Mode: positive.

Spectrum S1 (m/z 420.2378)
- 61.0000  16
- 215.8391  93
- 288.2792  18
- 301.1076  57
- 302.1149  69 <C17H18O5+•>
- 304.2408  18 <C20H32O2+•>
- 333.1314  22
- 340.1665  100 <C21H24O4+•>
- 371.1852  33 <C22H27O5+ (loss of CH7NO)>
- 403.2119  22 <C23H31O6+ (loss of NH3)>
Which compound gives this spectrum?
[M+NH4]+ of C23H30O6: Schisanhenol, COc1cc2c(c(O)c1OC)-c1c(cc(OC)c(OC)c1OC)CC(C)C(C)C2, or an isomer much like it. Likely class: Tannins. Confidence 0.96.
Chance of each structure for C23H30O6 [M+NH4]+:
- 45% Schisanhenol, COc1cc2c(c(O)c1OC)-c1c(cc(OC)c(OC)c1OC)CC(C)C(C)C2
- 16% Gomisin K2, (+)-, COc1cc2c(c(OC)c1OC)-c1c(cc(O)c(OC)c1OC)CC(C)C(C)C2
- 39% none of these

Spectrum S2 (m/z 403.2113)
- 221.1436  15
- 242.0936  18 <C15H14O3+•>
- 271.0955  30 <C16H15O4+>
- 286.0855  18
- 287.0901  95
- 301.1057  26
- 302.1146  100 <C17H18O5+•>
- 325.1430  69 <C20H21O4+ (loss of C3H10O2)>
- 340.1660  94 <C21H24O4+•>
- 341.1343  13
Which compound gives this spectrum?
[M+H]+ of C23H30O6: Schisanhenol, COc1cc2c(c(O)c1OC)-c1c(cc(OC)c(OC)c1OC)CC(C)C(C)C2, or an isomer much like it. Likely class: Tannins. Confidence 1.00.
Chance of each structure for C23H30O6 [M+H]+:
- 36% Schisanhenol, COc1cc2c(c(O)c1OC)-c1c(cc(OC)c(OC)c1OC)CC(C)C(C)C2
- 12% Gomisin K2, (+)-, COc1cc2c(c(OC)c1OC)-c1c(cc(O)c(OC)c1OC)CC(C)C(C)C2
- 52% none of these

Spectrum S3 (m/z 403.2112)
- 129.0179  17 <C5H5O4+>
- 185.1124  8
- 189.0523  9
- 227.0711  14 <C14H11O3+>
- 242.0949  17
- 269.0789  13
- 271.0960  20 <C16H15O4+>
- 278.8328  9
- 284.1033  15 <C17H16O4+•>
- 286.0839  13 <C16H14O5+•>
- 287.0912  67 <C16H15O5+>
- 301.1066  35 <C17H17O5+>
- 302.1161  74
- 325.1439  76 <C20H21O4+ (loss of C3H10O2)>
- 340.1664  100 <C21H24O4+•>
Annotation?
[M+H]+ of C23H30O6: Schisanhenol, COc1cc2c(c(O)c1OC)-c1c(cc(OC)c(OC)c1OC)CC(C)C(C)C2, or an isomer much like it. Likely class: Tannins. Confidence 0.99.
Chance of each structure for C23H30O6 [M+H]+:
- 36% Schisanhenol, COc1cc2c(c(O)c1OC)-c1c(cc(OC)c(OC)c1OC)CC(C)C(C)C2
- 12% Gomisin K2, (+)-, COc1cc2c(c(OC)c1OC)-c1c(cc(O)c(OC)c1OC)CC(C)C(C)C2
- 52% none of these

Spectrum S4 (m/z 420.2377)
- 98.9811  2
- 181.0847  3
- 242.0939  14 <C15H14O3+•>
- 258.0879  4
- 269.0796  3
- 270.0888  10
- 271.0661  3
- 271.0957  19
- 272.1022  3
- 273.1118  12 <C16H17O4+>
- 283.0947  3
- 284.1041  5
- 286.0831  17
- 287.0917  36
- 300.0994  3
- 301.1067  37
- 302.1146  100 <C17H18O5+•>
- 303.0856  3
- 304.2417  3
- 313.1401  3
- 315.1224  5
- 318.1081  2
- 325.1432  39 <C20H21O4+ (loss of C3H13NO2)>
- 331.1187  9
- 333.1333  3
- 340.1188  3
- 340.1665  97 <C21H24O4+•>
- 341.1378  12
- 352.2867  2
- 356.1625  9
- 371.1850  15 <C22H27O5+ (loss of CH7NO)>
- 372.1920  9
- 373.1634  4
- 385.9577  3
- 388.1860  12
What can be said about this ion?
[M+NH4]+ of C23H30O6: Schisanhenol, COc1cc2c(c(O)c1OC)-c1c(cc(OC)c(OC)c1OC)CC(C)C(C)C2, or an isomer much like it. Confidence 0.91.
Chance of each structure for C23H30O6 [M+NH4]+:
- 17% Schisanhenol, COc1cc2c(c(O)c1OC)-c1c(cc(OC)c(OC)c1OC)CC(C)C(C)C2
- 11% Gomisin K2, (+)-, COc1cc2c(c(OC)c1OC)-c1c(cc(O)c(OC)c1OC)CC(C)C(C)C2
- 72% none of these
